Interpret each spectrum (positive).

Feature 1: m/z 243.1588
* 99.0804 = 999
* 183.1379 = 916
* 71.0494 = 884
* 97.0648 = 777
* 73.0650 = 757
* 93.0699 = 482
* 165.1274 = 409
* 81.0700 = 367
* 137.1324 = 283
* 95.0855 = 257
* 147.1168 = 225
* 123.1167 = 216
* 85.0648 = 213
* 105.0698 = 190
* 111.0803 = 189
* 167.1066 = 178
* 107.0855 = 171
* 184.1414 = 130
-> Ion C13H23O4+, likely [M+H]+ of C13H22O4; structure open. tR 140 s.
Assigned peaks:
71.0494 = C4H7O+
73.0650 = C4H9O+
81.0700 = C6H9+
85.0648 = C5H9O+
93.0699 = C7H9+
95.0855 = C7H11+
97.0648 = C6H9O+
99.0804 = C6H11O+
105.0698 = C8H9+
107.0855 = C8H11+
111.0803 = C7H11O+
123.1167 = C9H15+
137.1324 = C10H17+
147.1168 = C11H15+ (loss of C2H8O4)
165.1274 = C11H17O+ (loss of C2H6O3)
167.1066 = C10H15O2+ (loss of C3H8O2)
183.1379 = C11H19O2+ (loss of C2H4O2)

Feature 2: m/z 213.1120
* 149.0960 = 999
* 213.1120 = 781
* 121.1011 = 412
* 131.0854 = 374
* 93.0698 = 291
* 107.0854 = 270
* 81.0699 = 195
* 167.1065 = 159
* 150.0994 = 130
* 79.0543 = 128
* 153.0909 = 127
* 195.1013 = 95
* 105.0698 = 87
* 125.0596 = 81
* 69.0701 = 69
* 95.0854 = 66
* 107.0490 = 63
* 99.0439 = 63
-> Composition C11H17O4+; not identified further. tR 141 s.
Assigned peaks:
69.0701 = C5H9+
79.0543 = C6H7+
81.0699 = C6H9+
93.0698 = C7H9+
95.0854 = C7H11+
99.0439 = C5H7O2+
105.0698 = C8H9+
107.0490 = C7H7O+
107.0854 = C8H11+
125.0596 = C7H9O2+ (loss of C4H8O2)
131.0854 = C10H11+ (loss of CH6O4)
153.0909 = C9H13O2+ (loss of C2H4O2)
167.1065 = C10H15O2+ (loss of CH2O2)
195.1013 = C11H15O3+ (loss of H2O)
213.1120 = C11H17O4+ precursor

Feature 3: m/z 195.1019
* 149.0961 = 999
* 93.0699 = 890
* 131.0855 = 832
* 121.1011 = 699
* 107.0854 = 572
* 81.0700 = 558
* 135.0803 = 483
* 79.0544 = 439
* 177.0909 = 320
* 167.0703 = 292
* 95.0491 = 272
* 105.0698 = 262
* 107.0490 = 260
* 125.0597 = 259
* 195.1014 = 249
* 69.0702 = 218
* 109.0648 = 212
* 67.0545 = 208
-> Composition C11H15O3+; not identified further. tR 142 s.
Assigned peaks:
67.0545 = C5H7+
69.0702 = C5H9+
79.0544 = C6H7+
81.0700 = C6H9+
93.0699 = C7H9+
95.0491 = C6H7O+
105.0698 = C8H9+ (loss of C3H6O3)
107.0490 = C7H7O+ (loss of C4H8O2)
107.0854 = C8H11+ (loss of C3H4O3)
109.0648 = C7H9O+ (loss of C4H6O2)
125.0597 = C7H9O2+ (loss of C4H6O)
131.0855 = C10H11+ (loss of CH2O2 + H2O)
167.0703 = C9H11O3+ (loss of C2H4)
177.0909 = C11H13O2+ (loss of H2O)
195.1014 = C11H15O3+ precursor

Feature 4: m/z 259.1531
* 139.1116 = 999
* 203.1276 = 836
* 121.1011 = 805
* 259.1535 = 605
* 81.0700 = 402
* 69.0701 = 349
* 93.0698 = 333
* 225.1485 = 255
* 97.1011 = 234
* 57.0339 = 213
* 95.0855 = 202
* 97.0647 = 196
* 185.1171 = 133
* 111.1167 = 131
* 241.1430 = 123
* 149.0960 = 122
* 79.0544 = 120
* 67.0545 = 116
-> Ion C13H23O5+, likely [M+H]+ of C13H22O5; structure open. tR 143 s.
Possible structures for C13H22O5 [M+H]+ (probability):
0.09 10-(oxiran-2-ylmethoxy)-10-oxodecanoic acid, O=C(O)CCCCCCCCC(=O)OCC1CO1
0.03 O=C1CCCCCCCCC(=O)OCC(O)CO1 (in silico)
0.88 something else
Assigned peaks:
57.0339 = C3H5O+
67.0545 = C5H7+
69.0701 = C5H9+
79.0544 = C6H7+
81.0700 = C6H9+
93.0698 = C7H9+
95.0855 = C7H11+
97.0647 = C6H9O+
97.1011 = C7H13+
111.1167 = C8H15+
139.1116 = C9H15O+
185.1171 = C10H17O3+ (loss of C3H6O2)
203.1276 = C10H19O4+ (loss of C3H4O)
241.1430 = C13H21O4+ (loss of H2O)
259.1535 = C13H23O5+ precursor

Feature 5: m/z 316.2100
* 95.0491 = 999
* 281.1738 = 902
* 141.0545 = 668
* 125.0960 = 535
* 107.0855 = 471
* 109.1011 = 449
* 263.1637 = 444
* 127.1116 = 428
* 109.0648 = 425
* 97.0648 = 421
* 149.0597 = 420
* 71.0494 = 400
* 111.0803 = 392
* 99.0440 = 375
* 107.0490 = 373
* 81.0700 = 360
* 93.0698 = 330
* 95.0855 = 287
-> Ion C16H30NO5+, likely [M+NH4]+ of C16H26O5; structure open. tR 146 s.
Assigned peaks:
71.0494 = C4H7O+
81.0700 = C6H9+
93.0698 = C7H9+
95.0491 = C6H7O+
95.0855 = C7H11+
97.0648 = C6H9O+
99.0440 = C5H7O2+
107.0490 = C7H7O+
107.0855 = C8H11+
109.0648 = C7H9O+
109.1011 = C8H13+
111.0803 = C7H11O+
127.1116 = C8H15O+
141.0545 = C7H9O3+
149.0597 = C9H9O2+
263.1637 = C16H23O3+ (loss of 2 H2O + NH3)
281.1738 = C16H25O4+ (loss of H2O + NH3)

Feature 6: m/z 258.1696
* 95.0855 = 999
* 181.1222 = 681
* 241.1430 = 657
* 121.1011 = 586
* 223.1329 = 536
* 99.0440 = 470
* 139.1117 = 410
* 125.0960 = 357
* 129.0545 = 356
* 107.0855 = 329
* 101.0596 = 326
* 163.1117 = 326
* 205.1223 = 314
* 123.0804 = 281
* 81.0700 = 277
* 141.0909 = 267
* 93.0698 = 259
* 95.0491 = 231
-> Composition C13H24NO4+; not identified further. tR 146 s.
Assigned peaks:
81.0700 = C6H9+
93.0698 = C7H9+
95.0491 = C6H7O+
95.0855 = C7H11+
99.0440 = C5H7O2+
101.0596 = C5H9O2+
107.0855 = C8H11+
129.0545 = C6H9O3+
139.1117 = C9H15O+
141.0909 = C8H13O2+
163.1117 = C11H15O+ (loss of C2H9NO3)
181.1222 = C11H17O2+ (loss of C2H7NO2)
205.1223 = C13H17O2+ (loss of 2 H2O + NH3)
223.1329 = C13H19O3+ (loss of H2O + NH3)
241.1430 = C13H21O4+ (loss of NH3)

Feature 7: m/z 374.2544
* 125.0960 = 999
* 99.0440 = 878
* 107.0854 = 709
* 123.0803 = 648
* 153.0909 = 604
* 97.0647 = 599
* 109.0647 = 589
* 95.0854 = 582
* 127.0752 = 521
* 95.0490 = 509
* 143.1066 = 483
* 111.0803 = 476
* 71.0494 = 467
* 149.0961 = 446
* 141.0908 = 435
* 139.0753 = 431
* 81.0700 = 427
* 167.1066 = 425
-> Ion C19H36NO6+, likely [M+NH4]+ of C19H32O6; structure open. tR 146 s.
Assigned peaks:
71.0494 = C4H7O+
81.0700 = C6H9+
95.0490 = C6H7O+
95.0854 = C7H11+
97.0647 = C6H9O+
99.0440 = C5H7O2+
107.0854 = C8H11+
109.0647 = C7H9O+
111.0803 = C7H11O+
127.0752 = C7H11O2+
139.0753 = C8H11O2+
141.0908 = C8H13O2+
143.1066 = C8H15O2+
153.0909 = C9H13O2+
167.1066 = C10H15O2+

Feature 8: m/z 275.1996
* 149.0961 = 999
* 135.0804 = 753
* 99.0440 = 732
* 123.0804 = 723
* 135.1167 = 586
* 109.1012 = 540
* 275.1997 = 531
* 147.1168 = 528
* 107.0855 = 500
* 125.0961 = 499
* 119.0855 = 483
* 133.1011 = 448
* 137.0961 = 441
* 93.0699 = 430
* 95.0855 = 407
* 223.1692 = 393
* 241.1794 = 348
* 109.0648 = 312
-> Composition C18H27O2+; not identified further. tR 147 s.
Assigned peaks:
93.0699 = C7H9+
95.0855 = C7H11+
99.0440 = C5H7O2+
107.0855 = C8H11+
109.0648 = C7H9O+
109.1012 = C8H13+
119.0855 = C9H11+
135.1167 = C10H15+
137.0961 = C9H13O+
147.1168 = C11H15+
223.1692 = C14H23O2+ (loss of C4H4)
275.1997 = C18H27O2+ precursor

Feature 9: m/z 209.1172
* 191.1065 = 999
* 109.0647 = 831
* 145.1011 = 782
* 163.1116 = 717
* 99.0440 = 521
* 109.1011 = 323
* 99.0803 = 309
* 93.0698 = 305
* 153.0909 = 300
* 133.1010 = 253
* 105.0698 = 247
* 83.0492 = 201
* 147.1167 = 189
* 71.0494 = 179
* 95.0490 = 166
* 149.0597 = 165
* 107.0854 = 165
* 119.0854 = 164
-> Composition C12H17O3+; not identified further. tR 148 s.
Assigned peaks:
71.0494 = C4H7O+
83.0492 = C5H7O+
93.0698 = C7H9+
95.0490 = C6H7O+
99.0440 = C5H7O2+
99.0803 = C6H11O+
105.0698 = C8H9+
107.0854 = C8H11+
109.0647 = C7H9O+
109.1011 = C8H13+
119.0854 = C9H11+ (loss of C3H6O3)
145.1011 = C11H13+ (loss of CH2O2 + H2O)
147.1167 = C11H15+ (loss of CH2O3)
149.0597 = C9H9O2+ (loss of C3H8O)
153.0909 = C9H13O2+ (loss of C3H4O)
163.1116 = C11H15O+ (loss of CH2O2)
191.1065 = C12H15O2+ (loss of H2O)

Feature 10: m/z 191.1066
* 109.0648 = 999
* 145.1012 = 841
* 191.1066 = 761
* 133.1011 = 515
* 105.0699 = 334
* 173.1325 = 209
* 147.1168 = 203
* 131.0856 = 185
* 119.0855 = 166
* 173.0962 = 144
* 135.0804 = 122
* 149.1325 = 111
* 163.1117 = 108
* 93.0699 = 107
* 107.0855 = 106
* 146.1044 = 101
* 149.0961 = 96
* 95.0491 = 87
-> Composition C12H15O2+; not identified further. tR 148 s.
Assigned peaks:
93.0699 = C7H9+ (loss of C5H6O2)
95.0491 = C6H7O+ (loss of C6H8O)
105.0699 = C8H9+ (loss of C4H6O2)
107.0855 = C8H11+ (loss of C4H4O2)
109.0648 = C7H9O+ (loss of C5H6O)
119.0855 = C9H11+ (loss of C3H4O2)
131.0856 = C10H11+ (loss of C2H4O2)
145.1012 = C11H13+ (loss of CH2O2)
147.1168 = C11H15+ (loss of CO2)
163.1117 = C11H15O+ (loss of CO)
173.0962 = C12H13O+ (loss of H2O)
191.1066 = C12H15O2+ precursor

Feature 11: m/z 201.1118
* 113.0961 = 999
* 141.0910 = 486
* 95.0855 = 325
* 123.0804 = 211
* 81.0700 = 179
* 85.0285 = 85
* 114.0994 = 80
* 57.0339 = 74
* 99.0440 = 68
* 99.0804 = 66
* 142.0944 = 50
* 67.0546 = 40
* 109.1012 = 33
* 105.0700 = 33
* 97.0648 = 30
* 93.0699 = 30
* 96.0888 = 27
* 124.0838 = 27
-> Composition C10H17O4+; not identified further. tR 149 s.
Assigned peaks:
57.0339 = C3H5O+
67.0546 = C5H7+
81.0700 = C6H9+
85.0285 = C4H5O2+
95.0855 = C7H11+
99.0440 = C5H7O2+
99.0804 = C6H11O+
113.0961 = C7H13O+ (loss of C3H4O3)
141.0910 = C8H13O2+ (loss of C2H4O2)

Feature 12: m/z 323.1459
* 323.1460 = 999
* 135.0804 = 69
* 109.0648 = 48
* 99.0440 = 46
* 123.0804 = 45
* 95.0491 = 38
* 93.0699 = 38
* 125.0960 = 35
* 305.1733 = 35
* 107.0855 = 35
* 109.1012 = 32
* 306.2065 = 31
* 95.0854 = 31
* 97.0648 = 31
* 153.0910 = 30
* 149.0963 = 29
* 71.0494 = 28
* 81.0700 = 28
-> Composition C15H24NaO6+; not identified further. Another ion of the same compound would help confirm this. tR 149 s.
Assigned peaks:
71.0494 = C4H7O+
81.0700 = C6H9+
93.0699 = C7H9+
95.0491 = C6H7O+
95.0854 = C7H11+
97.0648 = C6H9O+
99.0440 = C5H7O2+
107.0855 = C8H11+
109.0648 = C7H9O+
109.1012 = C8H13+
153.0910 = C9H13O2+
323.1460 = C15H24NaO6+ precursor

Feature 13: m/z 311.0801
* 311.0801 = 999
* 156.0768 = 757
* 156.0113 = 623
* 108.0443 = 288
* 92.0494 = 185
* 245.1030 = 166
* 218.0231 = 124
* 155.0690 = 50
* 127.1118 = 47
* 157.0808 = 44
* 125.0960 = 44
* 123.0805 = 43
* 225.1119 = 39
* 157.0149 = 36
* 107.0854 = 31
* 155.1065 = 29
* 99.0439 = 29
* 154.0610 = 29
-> C12H14N4O4S, seen as [M+H]+. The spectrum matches Sulfadimethoxine, COc1cc(NS(=O)(=O)c2ccc(N)cc2)nc(OC)n1 (MSI level 2). Ambiguous: Sulfadoxine (COc1ncnc(NS(=O)(=O)c2ccc(N)cc2)c1OC) fits too. tR 151 s.
Assigned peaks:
92.0494 = C6H6N+
108.0443 = C6H6NO+
154.0610 = C6H8N3O2+
156.0113 = C6H6NO2S+
156.0768 = C6H10N3O2+
218.0231 = C6H8N3O4S+ (loss of C6H7N)
245.1030 = C12H13N4O2+ (loss of H2O2S)
311.0801 = C12H15N4O4S+ precursor

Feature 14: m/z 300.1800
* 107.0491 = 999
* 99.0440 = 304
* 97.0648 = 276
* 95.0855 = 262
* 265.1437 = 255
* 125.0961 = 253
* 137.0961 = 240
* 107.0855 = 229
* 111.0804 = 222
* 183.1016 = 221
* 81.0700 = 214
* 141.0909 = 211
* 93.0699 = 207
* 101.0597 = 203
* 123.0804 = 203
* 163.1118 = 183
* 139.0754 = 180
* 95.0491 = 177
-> Tentative composition C15H26NO5+. tR 151 s.
Assigned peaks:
81.0700 = C6H9+
93.0699 = C7H9+
95.0491 = C6H7O+
95.0855 = C7H11+
97.0648 = C6H9O+
99.0440 = C5H7O2+
101.0597 = C5H9O2+
107.0491 = C7H7O+
107.0855 = C8H11+
111.0804 = C7H11O+
137.0961 = C9H13O+
139.0754 = C8H11O2+
141.0909 = C8H13O2+
163.1118 = C11H15O+
183.1016 = C10H15O3+
265.1437 = C15H21O4+ (loss of H2O + NH3)

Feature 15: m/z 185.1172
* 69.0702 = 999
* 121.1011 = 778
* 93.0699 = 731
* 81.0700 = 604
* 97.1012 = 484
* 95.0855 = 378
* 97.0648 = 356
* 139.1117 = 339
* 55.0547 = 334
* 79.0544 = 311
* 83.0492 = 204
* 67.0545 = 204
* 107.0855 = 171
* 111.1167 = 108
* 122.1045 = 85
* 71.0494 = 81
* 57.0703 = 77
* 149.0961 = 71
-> Ion C10H17O3+, likely [M+H]+ of C10H16O3; structure open. tR 152 s.
Possible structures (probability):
0.18 Sebacic acid, O=C(O)CCCCCCCCC(=O)O as [M+H-H2O]+
0.03 oxacycloundecane-2,11-dione, O=C1CCCCCCCCC(=O)O1 as [M+H]+
0.79 something else
Assigned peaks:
55.0547 = C4H7+
57.0703 = C4H9+
67.0545 = C5H7+
69.0702 = C5H9+
71.0494 = C4H7O+
79.0544 = C6H7+
81.0700 = C6H9+
83.0492 = C5H7O+
93.0699 = C7H9+ (loss of C3H8O3)
95.0855 = C7H11+ (loss of C3H6O3)
97.0648 = C6H9O+ (loss of C4H8O2)
97.1012 = C7H13+ (loss of C3H4O3)
107.0855 = C8H11+ (loss of C2H6O3)
111.1167 = C8H15+ (loss of C2H2O3)
139.1117 = C9H15O+ (loss of CH2O2)

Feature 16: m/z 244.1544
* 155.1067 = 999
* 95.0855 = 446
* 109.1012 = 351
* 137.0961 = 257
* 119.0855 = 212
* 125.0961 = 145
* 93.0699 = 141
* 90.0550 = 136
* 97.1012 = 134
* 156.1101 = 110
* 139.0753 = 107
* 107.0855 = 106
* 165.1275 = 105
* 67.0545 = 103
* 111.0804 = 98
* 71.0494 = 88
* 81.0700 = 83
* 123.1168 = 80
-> Composition C12H22NO4+; not identified further. tR 153 s.
Assigned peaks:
67.0545 = C5H7+
71.0494 = C4H7O+
81.0700 = C6H9+
90.0550 = C3H8NO2+
93.0699 = C7H9+
95.0855 = C7H11+
97.1012 = C7H13+
107.0855 = C8H11+
109.1012 = C8H13+
111.0804 = C7H11O+
119.0855 = C9H11+
123.1168 = C9H15+
137.0961 = C9H13O+
139.0753 = C8H11O2+
155.1067 = C9H15O2+ (loss of C3H7NO2)
165.1275 = C11H17O+ (loss of CH5NO3)

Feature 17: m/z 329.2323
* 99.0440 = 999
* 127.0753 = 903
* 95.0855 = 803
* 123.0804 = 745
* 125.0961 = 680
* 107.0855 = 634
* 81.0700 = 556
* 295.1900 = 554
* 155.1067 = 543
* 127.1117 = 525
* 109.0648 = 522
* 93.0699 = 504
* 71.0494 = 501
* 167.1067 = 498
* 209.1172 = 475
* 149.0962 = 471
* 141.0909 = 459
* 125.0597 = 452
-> Composition C18H33O5+; not identified further. Another ion of the same compound would help confirm this. tR 153 s.
Assigned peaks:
71.0494 = C4H7O+
81.0700 = C6H9+
93.0699 = C7H9+
95.0855 = C7H11+
99.0440 = C5H7O2+
107.0855 = C8H11+
109.0648 = C7H9O+
125.0597 = C7H9O2+
127.0753 = C7H11O2+
127.1117 = C8H15O+
141.0909 = C8H13O2+
155.1067 = C9H15O2+
167.1067 = C10H15O2+
295.1900 = C17H27O4+ (loss of CH6O)

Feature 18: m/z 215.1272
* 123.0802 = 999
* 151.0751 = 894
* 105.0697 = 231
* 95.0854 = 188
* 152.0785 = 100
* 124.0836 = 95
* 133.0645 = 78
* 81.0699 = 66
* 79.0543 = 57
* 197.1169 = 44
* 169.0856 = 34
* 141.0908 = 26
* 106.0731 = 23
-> Ion C11H19O4+, likely [M+H]+ of C11H18O4; structure open. tR 153 s.
Possible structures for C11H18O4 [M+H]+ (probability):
0.11 COC(=O)CCC=CCCCC(=O)OC (in silico)
0.09 dimethyl 2-(4-methylpent-4-enyl)propanedioate, C=C(C)CCCC(C(=O)OC)C(=O)OC
0.04 dimethyl (Z)-3-methyloct-2-enedioate, COC(=O)C=C(C)CCCCC(=O)OC
0.76 something else
Assigned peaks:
79.0543 = C6H7+
81.0699 = C6H9+
95.0854 = C7H11+
105.0697 = C8H9+
133.0645 = C9H9O+ (loss of C2H10O3)
151.0751 = C9H11O2+ (loss of C2H8O2)
197.1169 = C11H17O3+ (loss of H2O)

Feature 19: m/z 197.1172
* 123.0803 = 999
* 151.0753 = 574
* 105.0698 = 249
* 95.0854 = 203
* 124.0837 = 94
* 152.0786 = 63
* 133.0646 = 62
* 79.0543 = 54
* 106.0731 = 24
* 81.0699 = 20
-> Composition C11H17O3+; not identified further. tR 154 s.
Assigned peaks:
79.0543 = C6H7+
95.0854 = C7H11+
105.0698 = C8H9+ (loss of C3H8O3)
133.0646 = C9H9O+ (loss of C2H8O2)
151.0753 = C9H11O2+ (loss of C2H6O)

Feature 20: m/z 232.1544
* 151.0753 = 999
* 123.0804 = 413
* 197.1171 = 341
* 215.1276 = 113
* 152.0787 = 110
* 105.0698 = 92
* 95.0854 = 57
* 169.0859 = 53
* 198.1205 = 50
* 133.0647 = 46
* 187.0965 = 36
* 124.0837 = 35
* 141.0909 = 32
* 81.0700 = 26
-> Composition C11H22NO4+; not identified further. tR 155 s.
Assigned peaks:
95.0854 = C7H11+
105.0698 = C8H9+
133.0647 = C9H9O+ (loss of C2H13NO3)
151.0753 = C9H11O2+ (loss of C2H11NO2)
169.0859 = C9H13O3+ (loss of C2H9NO)
197.1171 = C11H17O3+ (loss of H2O + NH3)
215.1276 = C11H19O4+ (loss of NH3)

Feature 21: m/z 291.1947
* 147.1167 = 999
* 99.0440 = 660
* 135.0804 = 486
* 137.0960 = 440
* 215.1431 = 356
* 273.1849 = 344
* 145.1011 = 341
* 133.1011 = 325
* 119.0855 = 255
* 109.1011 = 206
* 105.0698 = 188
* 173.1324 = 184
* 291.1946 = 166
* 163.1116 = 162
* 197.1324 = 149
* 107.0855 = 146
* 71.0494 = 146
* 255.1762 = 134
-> Composition C18H27O3+; not identified further. tR 156 s.
Assigned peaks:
71.0494 = C4H7O+
99.0440 = C5H7O2+
105.0698 = C8H9+
107.0855 = C8H11+
109.1011 = C8H13+
119.0855 = C9H11+
137.0960 = C9H13O+
145.1011 = C11H13+
147.1167 = C11H15+
163.1116 = C11H15O+
173.1324 = C13H17+
197.1324 = C15H17+ (loss of C3H10O3)
215.1431 = C15H19O+ (loss of C3H8O2)
273.1849 = C18H25O2+ (loss of H2O)
291.1946 = C18H27O3+ precursor

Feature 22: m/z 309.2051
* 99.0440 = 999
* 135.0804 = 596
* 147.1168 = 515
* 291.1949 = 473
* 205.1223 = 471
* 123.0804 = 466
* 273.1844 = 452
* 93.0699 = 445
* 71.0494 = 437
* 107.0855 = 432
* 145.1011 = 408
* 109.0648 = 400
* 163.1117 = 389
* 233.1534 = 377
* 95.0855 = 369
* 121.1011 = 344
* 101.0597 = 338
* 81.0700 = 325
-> Composition C18H29O4+; not identified further. tR 156 s.
Assigned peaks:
71.0494 = C4H7O+
81.0700 = C6H9+
93.0699 = C7H9+
95.0855 = C7H11+
99.0440 = C5H7O2+
101.0597 = C5H9O2+
107.0855 = C8H11+
109.0648 = C7H9O+
145.1011 = C11H13+
147.1168 = C11H15+
163.1117 = C11H15O+
205.1223 = C13H17O2+
233.1534 = C15H21O2+ (loss of C3H8O2)
273.1844 = C18H25O2+ (loss of 2 H2O)
291.1949 = C18H27O3+ (loss of H2O)

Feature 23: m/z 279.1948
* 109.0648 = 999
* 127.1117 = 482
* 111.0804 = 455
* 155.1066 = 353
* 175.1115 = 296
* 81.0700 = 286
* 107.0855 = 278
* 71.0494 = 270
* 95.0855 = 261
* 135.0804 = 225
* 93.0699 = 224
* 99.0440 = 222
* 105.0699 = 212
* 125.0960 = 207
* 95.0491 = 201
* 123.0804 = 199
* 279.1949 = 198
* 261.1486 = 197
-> Composition C17H27O3+; not identified further. tR 157 s.
Assigned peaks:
71.0494 = C4H7O+
81.0700 = C6H9+
93.0699 = C7H9+
95.0491 = C6H7O+
95.0855 = C7H11+
99.0440 = C5H7O2+
105.0699 = C8H9+
107.0855 = C8H11+
109.0648 = C7H9O+
111.0804 = C7H11O+
127.1117 = C8H15O+
155.1066 = C9H15O2+
175.1115 = C12H15O+
279.1949 = C17H27O3+ precursor

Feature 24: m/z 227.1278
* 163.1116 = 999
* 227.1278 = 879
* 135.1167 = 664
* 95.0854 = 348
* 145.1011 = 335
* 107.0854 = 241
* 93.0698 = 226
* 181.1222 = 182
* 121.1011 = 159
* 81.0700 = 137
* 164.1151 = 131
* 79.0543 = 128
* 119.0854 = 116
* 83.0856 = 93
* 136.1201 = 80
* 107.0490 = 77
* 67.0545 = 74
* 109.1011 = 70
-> Level 3: related to the [M+H]+ ion of Dodecanedioic acid, O=C(O)CCCCCCCCCCC(=O)O, with -H4 (-4.0313 Da). 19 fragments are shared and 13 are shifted. Formula C12H18O4, [M+H]+. The formula is firmer than the structure. tR 158 s.
Assigned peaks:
67.0545 = C5H7+
79.0543 = C6H7+
81.0700 = C6H9+
83.0856 = C6H11+
93.0698 = C7H9+
95.0854 = C7H11+
107.0490 = C7H7O+
107.0854 = C8H11+
109.1011 = C8H13+
119.0854 = C9H11+
135.1167 = C10H15+ (loss of C2H4O4)
145.1011 = C11H13+ (loss of CH6O4)
163.1116 = C11H15O+ (loss of CH2O2 + H2O)
181.1222 = C11H17O2+ (loss of CH2O2)
227.1278 = C12H19O4+ precursor

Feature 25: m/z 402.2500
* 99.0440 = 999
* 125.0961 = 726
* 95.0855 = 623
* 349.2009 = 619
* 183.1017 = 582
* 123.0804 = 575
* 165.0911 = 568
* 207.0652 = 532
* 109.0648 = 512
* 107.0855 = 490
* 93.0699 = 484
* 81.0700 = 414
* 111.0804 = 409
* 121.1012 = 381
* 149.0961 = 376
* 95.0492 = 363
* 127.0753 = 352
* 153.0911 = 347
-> Ion C20H36NO7+, likely [M+NH4]+ of C20H32O7; structure open. tR 158 s.
Assigned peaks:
81.0700 = C6H9+
93.0699 = C7H9+
95.0492 = C6H7O+
95.0855 = C7H11+
99.0440 = C5H7O2+
107.0855 = C8H11+
109.0648 = C7H9O+
111.0804 = C7H11O+
127.0753 = C7H11O2+
153.0911 = C9H13O2+
165.0911 = C10H13O2+
183.1017 = C10H15O3+
207.0652 = C11H11O4+
349.2009 = C20H29O5+ (loss of 2 H2O + NH3)

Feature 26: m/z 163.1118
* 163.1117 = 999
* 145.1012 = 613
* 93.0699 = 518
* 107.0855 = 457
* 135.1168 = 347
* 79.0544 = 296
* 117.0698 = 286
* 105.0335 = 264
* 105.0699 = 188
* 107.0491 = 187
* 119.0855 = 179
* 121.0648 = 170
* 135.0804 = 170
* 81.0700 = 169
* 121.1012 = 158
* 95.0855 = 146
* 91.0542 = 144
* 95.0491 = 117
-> Composition C11H15O+; not identified further. tR 159 s.
Assigned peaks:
79.0544 = C6H7+ (loss of C5H8O)
81.0700 = C6H9+ (loss of C5H6O)
91.0542 = C7H7+ (loss of C4H8O)
93.0699 = C7H9+ (loss of C4H6O)
95.0491 = C6H7O+ (loss of C5H8)
95.0855 = C7H11+ (loss of C4H4O)
105.0335 = C7H5O+ (loss of C4H10)
105.0699 = C8H9+ (loss of C3H6O)
107.0491 = C7H7O+ (loss of C4H8)
107.0855 = C8H11+ (loss of C3H4O)
117.0698 = C9H9+ (loss of C2H6O)
119.0855 = C9H11+ (loss of C2H4O)
121.0648 = C8H9O+ (loss of C3H6)
135.1168 = C10H15+ (loss of CO)
145.1012 = C11H13+ (loss of H2O)
163.1117 = C11H15O+ precursor

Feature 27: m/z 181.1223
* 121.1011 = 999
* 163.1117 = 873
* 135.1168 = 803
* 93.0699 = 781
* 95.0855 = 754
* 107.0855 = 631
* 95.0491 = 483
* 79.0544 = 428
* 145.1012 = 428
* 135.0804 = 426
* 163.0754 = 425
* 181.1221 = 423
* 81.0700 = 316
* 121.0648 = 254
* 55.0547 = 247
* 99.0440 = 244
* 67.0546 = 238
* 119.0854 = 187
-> Composition C11H17O2+; not identified further. tR 159 s.
Assigned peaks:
55.0547 = C4H7+
67.0546 = C5H7+
79.0544 = C6H7+
81.0700 = C6H9+
93.0699 = C7H9+ (loss of C4H8O2)
95.0491 = C6H7O+ (loss of C5H10O)
95.0855 = C7H11+ (loss of C4H6O2)
99.0440 = C5H7O2+ (loss of C6H10)
107.0855 = C8H11+ (loss of C3H6O2)
119.0854 = C9H11+ (loss of C2H6O2)
121.0648 = C8H9O+ (loss of C3H8O)
135.1168 = C10H15+ (loss of CH2O2)
145.1012 = C11H13+ (loss of 2 H2O)
163.1117 = C11H15O+ (loss of H2O)
181.1221 = C11H17O2+ precursor

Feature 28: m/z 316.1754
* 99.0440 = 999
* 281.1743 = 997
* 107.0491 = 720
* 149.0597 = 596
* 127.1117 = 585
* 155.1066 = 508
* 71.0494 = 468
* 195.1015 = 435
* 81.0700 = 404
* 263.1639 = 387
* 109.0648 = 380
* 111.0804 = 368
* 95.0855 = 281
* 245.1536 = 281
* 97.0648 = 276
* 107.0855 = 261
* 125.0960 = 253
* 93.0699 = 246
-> Ion C15H26NO6+, likely [M+NH4]+ of C15H22O6; structure open. tR 160 s.
Assigned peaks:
71.0494 = C4H7O+
81.0700 = C6H9+
93.0699 = C7H9+
95.0855 = C7H11+
97.0648 = C6H9O+
99.0440 = C5H7O2+
107.0491 = C7H7O+
107.0855 = C8H11+
109.0648 = C7H9O+
111.0804 = C7H11O+
127.1117 = C8H15O+
149.0597 = C9H9O2+
155.1066 = C9H15O2+
195.1015 = C11H15O3+

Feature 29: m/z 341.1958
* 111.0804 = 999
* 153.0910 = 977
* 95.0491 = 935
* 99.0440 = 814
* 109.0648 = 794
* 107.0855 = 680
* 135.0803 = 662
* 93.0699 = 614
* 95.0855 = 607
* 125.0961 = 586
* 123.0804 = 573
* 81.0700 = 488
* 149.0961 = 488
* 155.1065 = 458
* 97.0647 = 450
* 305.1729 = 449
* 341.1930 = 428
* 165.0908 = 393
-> Composition C18H29O6+; not identified further. tR 160 s.
Assigned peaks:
81.0700 = C6H9+
93.0699 = C7H9+
95.0491 = C6H7O+
95.0855 = C7H11+
97.0647 = C6H9O+
99.0440 = C5H7O2+
107.0855 = C8H11+
109.0648 = C7H9O+
111.0804 = C7H11O+
153.0910 = C9H13O2+
155.1065 = C9H15O2+
165.0908 = C10H13O2+
305.1729 = C18H25O4+ (loss of 2 H2O)
341.1930 = C18H29O6+ precursor

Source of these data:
Species: Homo sapiens
MS platform: Q Exactive
Extract: ethanol-water (9:1)
Material: oral cavity swab
Time: day 1
Method: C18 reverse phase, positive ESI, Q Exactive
